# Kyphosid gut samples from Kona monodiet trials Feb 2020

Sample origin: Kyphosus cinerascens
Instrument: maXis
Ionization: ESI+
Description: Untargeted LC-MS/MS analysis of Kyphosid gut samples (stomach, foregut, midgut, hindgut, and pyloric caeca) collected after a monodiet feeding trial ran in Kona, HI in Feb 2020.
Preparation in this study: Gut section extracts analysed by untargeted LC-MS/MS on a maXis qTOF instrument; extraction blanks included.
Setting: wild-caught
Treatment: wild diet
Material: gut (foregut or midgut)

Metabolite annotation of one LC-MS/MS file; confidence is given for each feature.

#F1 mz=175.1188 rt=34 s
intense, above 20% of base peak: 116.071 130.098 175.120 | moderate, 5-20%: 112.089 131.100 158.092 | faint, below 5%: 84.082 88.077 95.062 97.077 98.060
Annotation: C6H14N4O2, seen as [M+H]+; assigned to Arginine, NC(N)=NCCCC(N)C(=O)O. Class: Carboxylic acids and derivatives.
Chance of each structure for C6H14N4O2 [M+H]+: Arginine, NC(N)=NCCCC(N)C(=O)O (91%); not listed (9%)
Assigned peaks: 98.060: C5H8NO+; 116.071: C5H10NO2+ (*CCCC(N)C(=O)O); 130.098: C5H12N3O+; 158.092: C6H12N3O2+; 175.120: precursor

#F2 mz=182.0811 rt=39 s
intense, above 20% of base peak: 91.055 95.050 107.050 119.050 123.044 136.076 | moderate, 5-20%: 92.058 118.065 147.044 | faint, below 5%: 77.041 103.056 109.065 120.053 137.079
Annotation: Tyrosine, C9H11NO3, [M+H]+, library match (level 2). SMILES NC(Cc1ccc(O)cc1)C(=O)O A positional isomer or stereoisomer could give the same spectrum.
Assigned peaks: 91.055: C7H7+ benzyl/tropylium; 95.050: C6H7O+ (*c1ccc(O)cc1); 107.050: C7H7O+ hydroxybenzyl; 109.065: C7H9O+ (*Cc1ccc(O)cc1); 118.065: C8H8N+; 119.050: C8H7O+; 123.044: C7H7O2+; 136.076: C8H10NO+ tyrosine immonium; 147.044: C9H7O2+

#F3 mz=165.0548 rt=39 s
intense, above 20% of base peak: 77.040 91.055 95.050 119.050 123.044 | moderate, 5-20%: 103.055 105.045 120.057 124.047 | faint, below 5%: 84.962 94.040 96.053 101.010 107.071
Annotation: Composition C9H9O3+; not identified further.
Assigned peaks: 91.055: C7H7+; 95.050: C6H7O+; 103.055: C8H7+; 119.050: C8H7O+; 123.044: C7H7O2+

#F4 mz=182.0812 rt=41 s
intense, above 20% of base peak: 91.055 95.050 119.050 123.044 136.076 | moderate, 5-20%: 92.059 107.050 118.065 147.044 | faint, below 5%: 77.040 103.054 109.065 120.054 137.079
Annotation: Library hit: Tyrosine; C9H11NO3; [M+H]+; C(c1ccc(O)cc1)C(N)C(=O)O. Regioisomers cannot be ruled out by MS2. Class: Organic acids and derivatives / Carboxylic acids and derivatives.
Assigned peaks: 91.055: C7H7+ benzyl/tropylium; 95.050: C6H7O+ (*c1ccc(O)cc1); 103.054: C8H7+; 107.050: C7H7O+ hydroxybenzyl; 109.065: C7H9O+ (*Cc1ccc(O)cc1); 118.065: C8H8N+; 119.050: C8H7O+; 123.044: C7H7O2+; 136.076: C8H10NO+ tyrosine immonium; 147.044: C9H7O2+

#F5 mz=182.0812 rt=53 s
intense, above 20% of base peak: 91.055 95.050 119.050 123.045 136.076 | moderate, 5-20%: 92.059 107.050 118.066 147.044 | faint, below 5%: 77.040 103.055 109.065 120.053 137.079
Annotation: Neutral formula C9H11NO3 ([M+H]+); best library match Tyrosine, SMILES NC(Cc1ccc(O)cc1)C(=O)O. No standard was run, so an isomer is possible. (Carboxylic acids and derivatives).
Assigned peaks: 91.055: C7H7+ benzyl/tropylium; 95.050: C6H7O+ (*c1ccc(O)cc1); 103.055: C8H7+; 107.050: C7H7O+ hydroxybenzyl; 109.065: C7H9O+ (*Cc1ccc(O)cc1); 118.066: C8H8N+; 119.050: C8H7O+; 123.045: C7H7O2+; 136.076: C8H10NO+ tyrosine immonium; 147.044: C9H7O2+

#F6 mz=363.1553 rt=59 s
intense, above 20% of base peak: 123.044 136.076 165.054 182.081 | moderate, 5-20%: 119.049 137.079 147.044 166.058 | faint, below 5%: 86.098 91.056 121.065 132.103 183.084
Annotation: Composition C18H23N2O6+; not identified further. Class: Carboxylic acids and derivatives.
Chance of each structure for C9H11NO3 [2M+H]+: Tyrosine, NC(Cc1ccc(O)cc1)C(=O)O (30%); not listed (70%)
Assigned peaks: 119.049: C8H7O+; 123.044: C7H7O2+; 136.076: C8H10NO+; 147.044: C9H7O2+; 165.054: C9H9O3+; 182.081: C9H12NO3+

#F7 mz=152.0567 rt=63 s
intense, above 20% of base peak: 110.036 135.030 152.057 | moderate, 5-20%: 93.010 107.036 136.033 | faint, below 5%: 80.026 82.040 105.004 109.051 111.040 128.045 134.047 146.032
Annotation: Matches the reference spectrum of guanine. Formula C5H5N5O, ion [M+H]+, structure c1nc2[nH]c(N)nc(=O)c2[nH]1. The spectrum does not separate it from Isoguanine (Nc1nc(=O)[nH]c2nc[nH]c12).
Assigned peaks: 109.051: C4H5N4+; 110.036: C4H4N3O+; 134.047: C5H4N5+; 135.030: C5H3N4O+; 152.057: precursor

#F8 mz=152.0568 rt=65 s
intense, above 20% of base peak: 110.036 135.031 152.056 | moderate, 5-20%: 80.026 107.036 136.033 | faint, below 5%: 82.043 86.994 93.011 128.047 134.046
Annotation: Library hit: guanine; C5H5N5O; [M+H]+; Nc1nc(=O)c2[nH]cnc2[nH]1. Could also be Isoguanine (Nc1nc(=O)[nH]c2nc[nH]c12). Belongs to Imidazopyrimidines.
Assigned peaks: 110.036: C4H4N3O+; 134.046: C5H4N5+; 135.031: C5H3N4O+; 152.056: precursor

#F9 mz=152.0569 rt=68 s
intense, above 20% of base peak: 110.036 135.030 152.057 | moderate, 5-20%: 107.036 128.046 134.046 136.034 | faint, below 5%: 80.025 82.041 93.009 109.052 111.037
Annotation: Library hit: guanine; C5H5N5O; [M+H]+; Nc1nc(=O)c2[nH]cnc2[nH]1. Could also be Isoguanine (Nc1nc(=O)[nH]c2nc[nH]c12).
Assigned peaks: 109.052: C4H5N4+; 110.036: C4H4N3O+; 134.046: C5H4N5+; 135.030: C5H3N4O+; 152.057: precursor

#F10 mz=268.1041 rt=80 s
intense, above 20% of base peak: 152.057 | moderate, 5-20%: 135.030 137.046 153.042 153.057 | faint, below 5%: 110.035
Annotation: [M+H]+, C10H13N5O4, Nc1nc(=O)c2ncn(C3CC(O)C(CO)O3)c2[nH]1, 2'-Deoxyguanosine [level 2] Stereochemistry is not determined.
Assigned peaks: 110.035: C4H4N3O+; 135.030: C5H3N4O+; 152.057: C5H6N5O+ protonated guanine

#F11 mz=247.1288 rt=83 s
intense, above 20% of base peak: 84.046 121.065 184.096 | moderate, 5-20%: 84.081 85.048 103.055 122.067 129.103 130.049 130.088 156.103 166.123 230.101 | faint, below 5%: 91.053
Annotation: Likely formula C10H18N2O5 ([M+H]+, ion C10H19N2O5+).
Chance of each structure for C10H18N2O5 [M+H]+: gamma-glutamylvaline, CC(C)C(NC(=O)CCC(N)C(=O)O)C(=O)O (24%); not listed (76%)
Assigned peaks: 84.081: C5H10N+; 103.055: C8H7+; 121.065: C8H9O+; 129.103: C6H13N2O+; 130.049: C5H8NO3+; 184.096: C9H14NO3+

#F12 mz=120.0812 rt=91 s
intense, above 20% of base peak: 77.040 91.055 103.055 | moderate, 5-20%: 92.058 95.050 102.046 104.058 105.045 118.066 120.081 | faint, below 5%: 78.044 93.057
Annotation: Composition C8H10N+; not identified further. May be an in-source fragment.
Assigned peaks: 91.055: C7H7+; 103.055: C8H7+; 120.081: precursor

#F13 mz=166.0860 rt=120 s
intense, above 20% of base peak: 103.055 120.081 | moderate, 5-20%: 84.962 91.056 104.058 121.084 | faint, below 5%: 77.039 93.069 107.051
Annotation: [M+H]+, C9H11NO2, NC(Cc1ccccc1)C(=O)O, Phenylalanine [level 2]. (Organic acids and derivatives > Carboxylic acids and derivatives).
Assigned peaks: 93.069: C7H9+ (*Cc1ccccc1); 103.055: C8H7+; 120.081: C8H10N+ phenylalanine immonium

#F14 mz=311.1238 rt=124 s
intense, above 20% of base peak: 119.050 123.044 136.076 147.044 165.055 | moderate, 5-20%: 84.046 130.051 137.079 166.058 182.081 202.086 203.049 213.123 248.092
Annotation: C14H18N2O6, seen as [M+H]+. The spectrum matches Glutamyltyrosine, N(C(=O)CCC(N)C(=O)O)C(Cc1ccc(O)cc1)C(=O)O (MSI level 2).
Assigned peaks: 123.044: C7H7O2+; 130.051: C5H8NO3+ (*C(=O)CCC(N)C(=O)O); 136.076: C8H10NO+ tyrosine immonium; 147.044: C9H7O2+; 165.055: C9H9O3+ (*C(Cc1ccc(O)cc1)C(=O)O); 182.081: C9H12NO3+ (*NC(Cc1ccc(O)cc1)C(=O)O); 202.086: C12H12NO2+; 248.092: C13H14NO4+

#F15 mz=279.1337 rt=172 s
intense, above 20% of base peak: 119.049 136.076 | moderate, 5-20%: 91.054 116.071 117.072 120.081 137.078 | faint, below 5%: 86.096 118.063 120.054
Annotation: Tentative: tyrosyl-proline (C14H18N2O4, [M+H]+), NC(Cc1ccc(O)cc1)C(=O)N1CCCC1C(=O)O, or a close isomer. Class: Carboxylic acids and derivatives.
Assigned peaks: 86.096: C5H12N+; 91.054: C7H7+; 116.071: C5H10NO2+; 119.049: C8H7O+; 120.081: C8H10N+; 136.076: C8H10NO+

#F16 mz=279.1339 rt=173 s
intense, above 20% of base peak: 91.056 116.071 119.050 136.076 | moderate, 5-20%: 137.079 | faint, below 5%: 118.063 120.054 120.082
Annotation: tyrosyl-proline, NC(Cc1ccc(O)cc1)C(=O)N1CCCC1C(=O)O or a close isomer (C14H18N2O4, [M+H]+). Class: Carboxylic acids and derivatives.
Chance of each structure for C14H18N2O4 [M+H]+: tyrosyl-proline, NC(Cc1ccc(O)cc1)C(=O)N1CCCC1C(=O)O (96%); not listed (4%)
Assigned peaks: 116.071: C5H10NO2+; 119.050: C8H7O+; 136.076: C8H10NO+

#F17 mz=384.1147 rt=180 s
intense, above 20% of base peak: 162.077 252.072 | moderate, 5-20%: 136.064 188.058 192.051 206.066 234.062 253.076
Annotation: Putatively S-N6-succinyladenosine (C14H17N5O8, [M+H]+): O=C(O)CC(Nc1ncnc2c1ncn2C1OC(CO)C(O)C1O)C(=O)O.
Assigned peaks: 188.058: C10H8N2O2+•; 206.066: C7H12NO6+

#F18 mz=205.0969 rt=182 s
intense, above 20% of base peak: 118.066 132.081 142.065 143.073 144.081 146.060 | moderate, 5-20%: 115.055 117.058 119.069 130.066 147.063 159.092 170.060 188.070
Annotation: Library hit: Tryptophan; C11H12N2O2; [M+H]+; C(c1c[nH]c2ccccc12)C(N)C(=O)O. Compound class: Organoheterocyclic compounds / Indoles and derivatives.
Assigned peaks: 115.055: C9H7+; 117.058: C8H7N+•; 118.066: C8H8N+ (*c1c[nH]c2ccccc12); 130.066: C9H8N+ indolylmethyl (quinolinium); 132.081: C9H10N+ (*Cc1c[nH]c2ccccc12); 142.065: C10H8N+; 143.073: C10H9N+•; 144.081: C10H10N+; 146.060: C9H8NO+; 159.092: C10H11N2+ tryptophan immonium; 170.060: C11H8NO+; 188.070: C11H10NO2+

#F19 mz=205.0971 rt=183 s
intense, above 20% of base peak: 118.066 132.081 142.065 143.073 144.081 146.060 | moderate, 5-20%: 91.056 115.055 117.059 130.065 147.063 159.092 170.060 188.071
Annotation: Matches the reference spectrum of Tryptophan. Formula C11H12N2O2, ion [M+H]+, structure C(c1c[nH]c2ccccc12)C(N)C(=O)O. Regioisomers cannot be ruled out by MS2. Class: Organoheterocyclic compounds > Indoles and derivatives.
Assigned peaks: 115.055: C9H7+; 118.066: C8H8N+ (*c1c[nH]c2ccccc12); 130.065: C9H8N+ indolylmethyl (quinolinium); 132.081: C9H10N+ (*Cc1c[nH]c2ccccc12); 142.065: C10H8N+; 143.073: C10H9N+•; 144.081: C10H10N+; 146.060: C9H8NO+; 159.092: C10H11N2+ tryptophan immonium; 170.060: C11H8NO+; 188.071: C11H10NO2+

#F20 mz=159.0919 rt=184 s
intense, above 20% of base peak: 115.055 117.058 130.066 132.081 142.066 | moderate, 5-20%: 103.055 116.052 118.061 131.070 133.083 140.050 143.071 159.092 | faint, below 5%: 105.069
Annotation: Likely formula C10H10N2 ([M+H]+, ion C10H11N2+). Class: Indoles and derivatives.
Chance of each structure for C10H10N2 [M+H]+: 1,2,3,4-tetrahydropyrrolo[2,3-b]indole, c1ccc2c3c([nH]c2c1)NCC3 (39%); 3-(aziridin-2-yl)-1H-indole, c1ccc2c(C3CN3)c[nH]c2c1 (10%); 2-(1H-indol-3-yl)ethanimine, N=CCc1c[nH]c2ccccc12 (6%); not listed (45%)
Assigned peaks: 103.055: C8H7+; 105.069: C8H9+; 115.055: C9H7+; 117.058: C8H7N+•; 130.066: C9H8N+; 132.081: C9H10N+; 142.066: C10H8N+; 159.092: precursor

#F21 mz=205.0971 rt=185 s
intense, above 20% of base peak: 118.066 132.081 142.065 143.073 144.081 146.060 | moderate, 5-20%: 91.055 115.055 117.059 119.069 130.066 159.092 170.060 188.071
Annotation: Tryptophan, C11H12N2O2, [M+H]+, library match (level 2). SMILES c1(CC(N)C(=O)O)c[nH]c2ccccc12.
Assigned peaks: 91.055: C7H7+; 115.055: C9H7+; 118.066: C8H8N+ (*c1c[nH]c2ccccc12); 130.066: C9H8N+ indolylmethyl (quinolinium); 132.081: C9H10N+ (*Cc1c[nH]c2ccccc12); 142.065: C10H8N+; 143.073: C10H9N+•; 144.081: C10H10N+; 146.060: C9H8NO+; 159.092: C10H11N2+ tryptophan immonium; 170.060: C11H8NO+; 188.071: C11H10NO2+

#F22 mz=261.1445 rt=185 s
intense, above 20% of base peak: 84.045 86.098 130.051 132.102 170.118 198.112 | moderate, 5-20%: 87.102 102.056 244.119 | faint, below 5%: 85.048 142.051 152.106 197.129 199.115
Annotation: gamma-Glutamylleucine, CC(C)CC(NC(=O)CCC(N)C(=O)O)C(=O)O or a close isomer (C11H20N2O5, [M+H]+). Class: Carboxylic acids and derivatives.
Chance of each structure for C11H20N2O5 [M+H]+: gamma-Glutamylleucine, CC(C)CC(NC(=O)CCC(N)C(=O)O)C(=O)O (47%); gamma-Glu-Ile, CCC(C)C(NC(=O)CCC(N)C(=O)O)C(=O)O (5%); CC(C)CC(NC(CCC(N)=O)C(=O)O)C(=O)O (4%); Glu-Leu, CC(C)CC(NC(=O)C(N)CCC(=O)O)C(=O)O (3%); not listed (41%)
Assigned peaks: 84.045: C4H6NO+; 86.098: C5H12N+; 102.056: C4H8NO2+; 130.051: C5H8NO3+; 132.102: C6H14NO2+; 170.118: C9H16NO2+; 197.129: C10H17N2O2+; 198.112: C10H16NO3+; 244.119: C11H18NO5+

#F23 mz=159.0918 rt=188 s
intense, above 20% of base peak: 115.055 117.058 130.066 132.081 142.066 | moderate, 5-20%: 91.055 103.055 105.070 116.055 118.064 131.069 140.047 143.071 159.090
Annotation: Likely formula C10H10N2 ([M+H]+, ion C10H11N2+). Class: Indoles and derivatives.
Chance of each structure for C10H10N2 [M+H]+: 1,2,3,4-tetrahydropyrrolo[2,3-b]indole, c1ccc2c3c([nH]c2c1)NCC3 (39%); 3-(aziridin-2-yl)-1H-indole, c1ccc2c(C3CN3)c[nH]c2c1 (10%); 2-(1H-indol-3-yl)ethanimine, N=CCc1c[nH]c2ccccc12 (6%); not listed (45%)
Assigned peaks: 103.055: C8H7+; 105.070: C8H9+; 115.055: C9H7+; 117.058: C8H7N+•; 130.066: C9H8N+; 132.081: C9H10N+; 142.066: C10H8N+

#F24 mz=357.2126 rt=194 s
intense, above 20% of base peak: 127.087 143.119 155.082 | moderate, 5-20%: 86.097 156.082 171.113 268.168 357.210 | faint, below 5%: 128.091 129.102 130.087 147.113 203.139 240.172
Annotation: Likely formula C16H28N4O5 ([M+H]+, ion C16H29N4O5+).
Chance of each structure for C16H28N4O5 [M+H]+: CC(C)CC(NC(=O)CNC(=O)C1CCCN1)C(=O)NC(C)C(=O)O (in silico) (9%); CCC(C)C(NC(=O)CNC(=O)C1CCCN1)C(=O)NC(C)C(=O)O (in silico) (8%); not listed (83%)
Assigned peaks: 86.097: C5H12N+; 127.087: C6H11N2O+; 129.102: C6H13N2O+; 143.119: C7H15N2O+; 155.082: C7H11N2O2+; 171.113: C8H15N2O2+; 240.172: C12H22N3O2+

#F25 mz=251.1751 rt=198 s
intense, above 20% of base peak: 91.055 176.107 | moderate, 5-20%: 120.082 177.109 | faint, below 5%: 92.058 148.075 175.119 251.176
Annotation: Likely formula C14H22N2O2 ([M+H]+, ion C14H23N2O2+). Class: Benzene and substituted derivatives.
Assigned peaks: 91.055: C7H7+; 120.082: C8H10N+; 176.107: C11H14NO+; 251.176: precursor

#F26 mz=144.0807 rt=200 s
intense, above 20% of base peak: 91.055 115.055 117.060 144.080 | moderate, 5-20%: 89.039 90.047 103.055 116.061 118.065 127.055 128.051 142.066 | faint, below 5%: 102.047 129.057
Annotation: Composition C10H10N+; not identified further. Class: Indoles and derivatives.
Assigned peaks: 89.039: C7H5+; 91.055: C7H7+; 103.055: C8H7+; 115.055: C9H7+; 127.055: C10H7+; 128.051: C9H6N+; 144.080: precursor

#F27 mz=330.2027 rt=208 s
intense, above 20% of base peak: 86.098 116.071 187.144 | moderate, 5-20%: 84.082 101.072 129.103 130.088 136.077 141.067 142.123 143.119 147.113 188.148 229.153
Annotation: Likely formula C15H27N3O5 ([M+H]+, ion C15H28N3O5+).
Chance of each structure for C15H27N3O5 [M+H]+: Thr-Ile-Pro, CCC(C)C(NC(=O)C(N)C(C)O)C(=O)N1CCCC1C(=O)O (11%); Thr-Leu-Pro, CC(C)CC(NC(=O)C(N)C(C)O)C(=O)N1CCCC1C(=O)O (5%); not listed (84%)
Assigned peaks: 84.082: C5H10N+; 116.071: C5H10NO2+; 129.103: C6H13N2O+; 130.088: C6H12NO2+; 136.077: C8H10NO+; 141.067: C6H9N2O2+; 142.123: C8H16NO+; 143.119: C7H15N2O+; 147.113: C6H15N2O2+; 187.144: C9H19N2O2+

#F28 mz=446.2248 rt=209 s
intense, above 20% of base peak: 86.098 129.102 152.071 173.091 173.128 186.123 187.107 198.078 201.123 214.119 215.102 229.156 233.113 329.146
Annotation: Composition C18H32N5O8+; not identified further.
Assigned peaks: 129.102: C6H13N2O+; 152.071: C8H10NO2+; 173.128: C8H17N2O2+; 187.107: C8H15N2O3+; 198.078: C10H8N5+; 214.119: C9H16N3O3+; 215.102: C9H15N2O4+; 229.156: C11H21N2O3+; 329.146: C13H21N4O6+

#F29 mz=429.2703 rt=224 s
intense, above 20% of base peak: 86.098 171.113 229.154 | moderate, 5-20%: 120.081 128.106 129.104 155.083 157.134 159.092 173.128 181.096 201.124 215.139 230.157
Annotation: Likely formula C20H36N4O6 ([M+H]+, ion C20H37N4O6+).
Assigned peaks: 120.081: C8H10N+; 157.134: C8H17N2O+; 159.092: C10H11N2+; 171.113: C8H15N2O2+; 173.128: C8H17N2O2+; 201.124: C9H17N2O3+; 215.139: C10H19N2O3+; 229.154: C11H21N2O3+

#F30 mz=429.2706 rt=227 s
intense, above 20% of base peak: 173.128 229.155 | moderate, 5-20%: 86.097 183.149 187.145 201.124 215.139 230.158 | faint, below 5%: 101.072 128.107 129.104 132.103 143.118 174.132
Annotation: Likely formula C20H36N4O6 ([M+H]+, ion C20H37N4O6+).
Chance of each structure for C20H36N4O6 [M+H]+: CCC(C)C(NC(=O)C1CCCN1C(=O)C(NC(=O)C(N)C(C)O)C(C)C)C(=O)O (in silico) (7%); CC(C)CC(NC(=O)C1CCCN1C(=O)C(NC(=O)C(N)C(C)O)C(C)C)C(=O)O (in silico) (6%); not listed (87%)
Assigned peaks: 86.097: C5H12N+; 128.107: C7H14NO+; 173.128: C8H17N2O2+; 183.149: C10H19N2O+; 187.145: C9H19N2O2+; 201.124: C9H17N2O3+; 215.139: C10H19N2O3+; 229.155: C11H21N2O3+

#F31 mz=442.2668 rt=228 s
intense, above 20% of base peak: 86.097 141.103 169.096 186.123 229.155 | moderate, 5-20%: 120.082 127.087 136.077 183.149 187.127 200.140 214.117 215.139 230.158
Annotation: Likely formula C20H35N5O6 ([M+H]+, ion C20H36N5O6+).
Chance of each structure for C20H35N5O6 [M+H]+: CCC(C)C(NC(=O)C1CCCN1C(=O)C(NC(=O)C(N)CC(N)=O)C(C)C)C(=O)O (in silico) (11%); CC(C)CC(NC(=O)C1CCCN1C(=O)C(NC(=O)C(N)CC(N)=O)C(C)C)C(=O)O (in silico) (7%); not listed (82%)
Assigned peaks: 86.097: C5H12N+; 120.082: C8H10N+; 127.087: C6H11N2O+; 136.077: C8H10NO+; 141.103: C7H13N2O+; 169.096: C6H11N5O+•; 183.149: C10H19N2O+; 186.123: C8H16N3O2+; 200.140: C9H18N3O2+; 215.139: C10H19N2O3+; 229.155: C11H21N2O3+

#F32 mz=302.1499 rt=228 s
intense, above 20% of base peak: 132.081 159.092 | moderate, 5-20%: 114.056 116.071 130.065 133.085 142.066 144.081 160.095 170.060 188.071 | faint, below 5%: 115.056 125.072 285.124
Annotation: C16H19N3O3, [M+H]+: trp-pro or an isomer (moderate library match). NC(Cc1c[nH]c2ccccc12)C(=O)N1CCCC1C(=O)O.
Assigned peaks: 132.081: C9H10N+; 144.081: C10H10N+; 159.092: C10H11N2+; 170.060: C11H8NO+; 285.124: C16H17N2O3+

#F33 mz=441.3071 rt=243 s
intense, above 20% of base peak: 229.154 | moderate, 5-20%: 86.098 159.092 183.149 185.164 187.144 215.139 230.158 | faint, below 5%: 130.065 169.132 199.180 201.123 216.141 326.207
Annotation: Likely formula C22H40N4O5 ([M+H]+, ion C22H41N4O5+).
Assigned peaks: 159.092: C10H11N2+; 183.149: C10H19N2O+; 187.144: C9H19N2O2+; 215.139: C10H19N2O3+; 229.154: C11H21N2O3+
